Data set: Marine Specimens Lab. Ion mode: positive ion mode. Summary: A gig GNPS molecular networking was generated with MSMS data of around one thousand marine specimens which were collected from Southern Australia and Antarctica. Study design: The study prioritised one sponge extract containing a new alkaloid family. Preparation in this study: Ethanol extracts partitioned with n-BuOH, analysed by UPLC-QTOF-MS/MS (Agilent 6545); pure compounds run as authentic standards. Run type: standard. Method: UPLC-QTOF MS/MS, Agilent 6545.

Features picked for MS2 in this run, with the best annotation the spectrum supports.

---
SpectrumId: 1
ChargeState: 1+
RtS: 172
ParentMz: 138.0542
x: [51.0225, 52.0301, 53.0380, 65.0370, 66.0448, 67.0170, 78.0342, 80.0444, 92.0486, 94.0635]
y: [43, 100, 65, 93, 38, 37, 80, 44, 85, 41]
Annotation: The ion is C7H8NO2+. Likely class: Pyridines and derivatives.
Peaks: m/z 51.0225 C4H3+ (C3H5NO2 lost); m/z 53.0380 C4H5+ (C3H3NO2 lost); m/z 65.0370 C5H5+ (C2H3NO2 lost); m/z 67.0170 C4H3O+ (C3H5NO lost); m/z 78.0342 C5H4N+ (C2H4O2 lost); m/z 92.0486 C6H6N+ (CH2O2 lost)

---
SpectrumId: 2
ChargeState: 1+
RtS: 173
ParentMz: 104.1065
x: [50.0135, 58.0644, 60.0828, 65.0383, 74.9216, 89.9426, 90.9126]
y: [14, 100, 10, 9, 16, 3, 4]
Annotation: The ion is C5H14NO+. Likely class: Organonitrogen compounds.
Peaks: m/z 58.0644 C3H8N+ (C2H6O lost)

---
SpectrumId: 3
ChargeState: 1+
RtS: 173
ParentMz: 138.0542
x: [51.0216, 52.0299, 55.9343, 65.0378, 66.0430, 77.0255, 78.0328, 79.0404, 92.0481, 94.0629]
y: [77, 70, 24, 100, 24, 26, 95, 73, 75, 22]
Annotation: The ion is C7H8NO2+. Likely class: Pyridines and derivatives.
Peaks: m/z 51.0216 C4H3+ (C3H5NO2 lost); m/z 65.0378 C5H5+ (C2H3NO2 lost); m/z 78.0328 C5H4N+ (C2H4O2 lost); m/z 92.0481 C6H6N+ (CH2O2 lost)

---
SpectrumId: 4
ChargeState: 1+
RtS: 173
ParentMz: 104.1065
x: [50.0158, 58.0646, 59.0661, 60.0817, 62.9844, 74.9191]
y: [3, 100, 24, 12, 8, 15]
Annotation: The ion is C5H14NO+. Likely class: Organonitrogen compounds.
Peaks: m/z 58.0646 C3H8N+ (C2H6O lost); m/z 60.0817 C3H10N+ (C2H4O lost)

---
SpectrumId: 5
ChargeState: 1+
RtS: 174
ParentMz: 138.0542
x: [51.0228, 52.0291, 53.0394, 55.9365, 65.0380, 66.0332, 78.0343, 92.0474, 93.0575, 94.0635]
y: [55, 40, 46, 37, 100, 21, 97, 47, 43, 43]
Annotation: The ion is C7H8NO2+. Likely class: Pyridines and derivatives.
Peaks: m/z 51.0228 C4H3+ (C3H5NO2 lost); m/z 53.0394 C4H5+ (C3H3NO2 lost); m/z 65.0380 C5H5+ (C2H3NO2 lost); m/z 66.0332 C4H4N+ (C3H4O2 lost); m/z 78.0343 C5H4N+ (C2H4O2 lost)

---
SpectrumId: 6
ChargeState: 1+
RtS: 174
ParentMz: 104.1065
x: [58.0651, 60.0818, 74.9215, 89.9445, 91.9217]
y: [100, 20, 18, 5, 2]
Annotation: The ion is C5H14NO+. Likely class: Organonitrogen compounds.
Peaks: m/z 58.0651 C3H8N+ (C2H6O lost); m/z 60.0818 C3H10N+ (C2H4O lost)

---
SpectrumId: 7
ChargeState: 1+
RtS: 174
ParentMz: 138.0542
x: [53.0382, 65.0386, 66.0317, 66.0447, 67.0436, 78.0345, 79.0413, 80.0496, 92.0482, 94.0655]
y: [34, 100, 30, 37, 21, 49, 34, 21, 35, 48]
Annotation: The ion is C7H8NO2+. Likely class: Pyridines and derivatives.
Peaks: m/z 53.0382 C4H5+ (C3H3NO2 lost); m/z 65.0386 C5H5+ (C2H3NO2 lost); m/z 78.0345 C5H4N+ (C2H4O2 lost); m/z 80.0496 C5H6N+ (C2H2O2 lost); m/z 92.0482 C6H6N+ (CH2O2 lost); m/z 94.0655 C6H8N+ (CO2 lost)

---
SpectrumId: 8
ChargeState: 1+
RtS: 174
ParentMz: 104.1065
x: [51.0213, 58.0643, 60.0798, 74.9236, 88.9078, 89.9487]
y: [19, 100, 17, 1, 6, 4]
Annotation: The ion is C5H14NO+. Likely class: Organonitrogen compounds.
Peaks: m/z 58.0643 C3H8N+ (C2H6O lost); m/z 60.0798 C3H10N+ (C2H4O lost)

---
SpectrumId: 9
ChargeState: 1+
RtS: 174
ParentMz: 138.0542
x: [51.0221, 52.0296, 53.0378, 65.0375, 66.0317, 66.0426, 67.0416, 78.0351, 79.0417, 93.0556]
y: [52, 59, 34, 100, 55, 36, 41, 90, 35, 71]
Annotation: The ion is C7H8NO2+. Likely class: Pyridines and derivatives.
Peaks: m/z 51.0221 C4H3+ (C3H5NO2 lost); m/z 53.0378 C4H5+ (C3H3NO2 lost); m/z 65.0375 C5H5+ (C2H3NO2 lost); m/z 78.0351 C5H4N+ (C2H4O2 lost)

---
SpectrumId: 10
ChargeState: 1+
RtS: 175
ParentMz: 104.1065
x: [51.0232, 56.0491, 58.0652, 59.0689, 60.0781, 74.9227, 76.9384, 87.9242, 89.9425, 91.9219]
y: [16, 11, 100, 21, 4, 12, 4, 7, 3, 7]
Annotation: The ion is C5H14NO+. Likely class: Organonitrogen compounds.
Peaks: m/z 56.0491 C3H6N+ (C2H8O lost); m/z 58.0652 C3H8N+ (C2H6O lost)

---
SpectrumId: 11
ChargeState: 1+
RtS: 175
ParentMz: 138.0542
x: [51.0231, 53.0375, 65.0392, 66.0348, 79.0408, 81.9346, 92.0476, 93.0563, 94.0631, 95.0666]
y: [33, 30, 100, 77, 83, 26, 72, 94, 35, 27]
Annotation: The ion is C7H8NO2+. Likely class: Pyridines and derivatives.
Peaks: m/z 51.0231 C4H3+ (C3H5NO2 lost); m/z 53.0375 C4H5+ (C3H3NO2 lost); m/z 65.0392 C5H5+ (C2H3NO2 lost); m/z 66.0348 C4H4N+ (C3H4O2 lost)

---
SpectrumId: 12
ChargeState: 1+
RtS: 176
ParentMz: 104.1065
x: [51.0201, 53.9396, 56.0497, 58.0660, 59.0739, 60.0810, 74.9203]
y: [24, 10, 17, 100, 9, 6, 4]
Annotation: The ion is C5H14NO+. Likely class: Organonitrogen compounds.
Peaks: m/z 56.0497 C3H6N+ (C2H8O lost); m/z 58.0660 C3H8N+ (C2H6O lost); m/z 60.0810 C3H10N+ (C2H4O lost)

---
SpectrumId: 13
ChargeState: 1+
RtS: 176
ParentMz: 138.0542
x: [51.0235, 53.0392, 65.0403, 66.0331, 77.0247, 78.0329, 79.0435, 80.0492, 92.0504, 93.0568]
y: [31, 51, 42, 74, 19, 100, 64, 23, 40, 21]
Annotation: The ion is C7H8NO2+. Likely class: Pyridines and derivatives.
Peaks: m/z 51.0235 C4H3+ (C3H5NO2 lost); m/z 53.0392 C4H5+ (C3H3NO2 lost); m/z 66.0331 C4H4N+ (C3H4O2 lost); m/z 78.0329 C5H4N+ (C2H4O2 lost); m/z 92.0504 C6H6N+ (CH2O2 lost)

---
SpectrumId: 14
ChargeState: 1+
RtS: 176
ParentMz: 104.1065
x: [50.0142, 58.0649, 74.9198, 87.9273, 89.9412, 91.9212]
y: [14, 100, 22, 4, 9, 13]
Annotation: The ion is C5H14NO+. Likely class: Organonitrogen compounds.
Peaks: m/z 58.0649 C3H8N+ (C2H6O lost)

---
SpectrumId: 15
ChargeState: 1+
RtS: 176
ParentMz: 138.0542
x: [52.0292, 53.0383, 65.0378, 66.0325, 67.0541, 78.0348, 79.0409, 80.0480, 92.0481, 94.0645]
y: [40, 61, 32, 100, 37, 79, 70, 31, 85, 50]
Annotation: The ion is C7H8NO2+. Likely class: Pyridines and derivatives.
Peaks: m/z 53.0383 C4H5+ (C3H3NO2 lost); m/z 65.0378 C5H5+ (C2H3NO2 lost); m/z 66.0325 C4H4N+ (C3H4O2 lost); m/z 67.0541 C5H7+ (C2HNO2 lost); m/z 78.0348 C5H4N+ (C2H4O2 lost); m/z 80.0480 C5H6N+ (C2H2O2 lost); m/z 92.0481 C6H6N+ (CH2O2 lost); m/z 94.0645 C6H8N+ (CO2 lost)

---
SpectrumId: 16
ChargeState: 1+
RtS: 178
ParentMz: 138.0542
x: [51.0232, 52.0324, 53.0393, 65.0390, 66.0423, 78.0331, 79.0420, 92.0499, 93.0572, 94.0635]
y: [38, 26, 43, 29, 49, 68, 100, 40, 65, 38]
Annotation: The ion is C7H8NO2+. Likely class: Pyridines and derivatives.
Peaks: m/z 51.0232 C4H3+ (C3H5NO2 lost); m/z 53.0393 C4H5+ (C3H3NO2 lost); m/z 65.0390 C5H5+ (C2H3NO2 lost); m/z 78.0331 C5H4N+ (C2H4O2 lost); m/z 92.0499 C6H6N+ (CH2O2 lost); m/z 94.0635 C6H8N+ (CO2 lost)

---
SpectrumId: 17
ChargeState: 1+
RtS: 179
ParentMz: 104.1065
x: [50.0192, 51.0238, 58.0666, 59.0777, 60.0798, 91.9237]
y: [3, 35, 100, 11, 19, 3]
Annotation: The ion is C5H14NO+. Likely class: Organonitrogen compounds.
Peaks: m/z 58.0666 C3H8N+ (C2H6O lost); m/z 60.0798 C3H10N+ (C2H4O lost)

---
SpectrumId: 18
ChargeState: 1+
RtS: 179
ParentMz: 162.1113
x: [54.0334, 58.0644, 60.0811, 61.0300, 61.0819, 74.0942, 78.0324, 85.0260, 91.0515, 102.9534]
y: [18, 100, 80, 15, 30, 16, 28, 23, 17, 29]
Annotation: The ion is C7H16NO3+.
Peaks: m/z 54.0334 C3H4N+ (C4H12O3 lost); m/z 58.0644 C3H8N+ (C4H8O3 lost); m/z 60.0811 C3H10N+ (C4H6O3 lost); m/z 78.0324 C5H4N+ (C2H12O3 lost)

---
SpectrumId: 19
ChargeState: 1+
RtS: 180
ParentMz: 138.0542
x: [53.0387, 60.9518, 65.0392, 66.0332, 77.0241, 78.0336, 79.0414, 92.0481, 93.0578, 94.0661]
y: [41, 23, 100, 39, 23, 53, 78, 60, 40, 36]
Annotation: The ion is C7H8NO2+. Likely class: Pyridines and derivatives.
Peaks: m/z 53.0387 C4H5+ (C3H3NO2 lost); m/z 65.0392 C5H5+ (C2H3NO2 lost); m/z 66.0332 C4H4N+ (C3H4O2 lost); m/z 78.0336 C5H4N+ (C2H4O2 lost); m/z 92.0481 C6H6N+ (CH2O2 lost); m/z 94.0661 C6H8N+ (CO2 lost)

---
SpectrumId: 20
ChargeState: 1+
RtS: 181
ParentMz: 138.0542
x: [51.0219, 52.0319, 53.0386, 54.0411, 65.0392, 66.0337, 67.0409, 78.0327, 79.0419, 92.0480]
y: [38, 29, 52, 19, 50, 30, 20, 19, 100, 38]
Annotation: The ion is C7H8NO2+. Likely class: Pyridines and derivatives.
Peaks: m/z 51.0219 C4H3+ (C3H5NO2 lost); m/z 53.0386 C4H5+ (C3H3NO2 lost); m/z 65.0392 C5H5+ (C2H3NO2 lost); m/z 66.0337 C4H4N+ (C3H4O2 lost); m/z 78.0327 C5H4N+ (C2H4O2 lost); m/z 92.0480 C6H6N+ (CH2O2 lost)
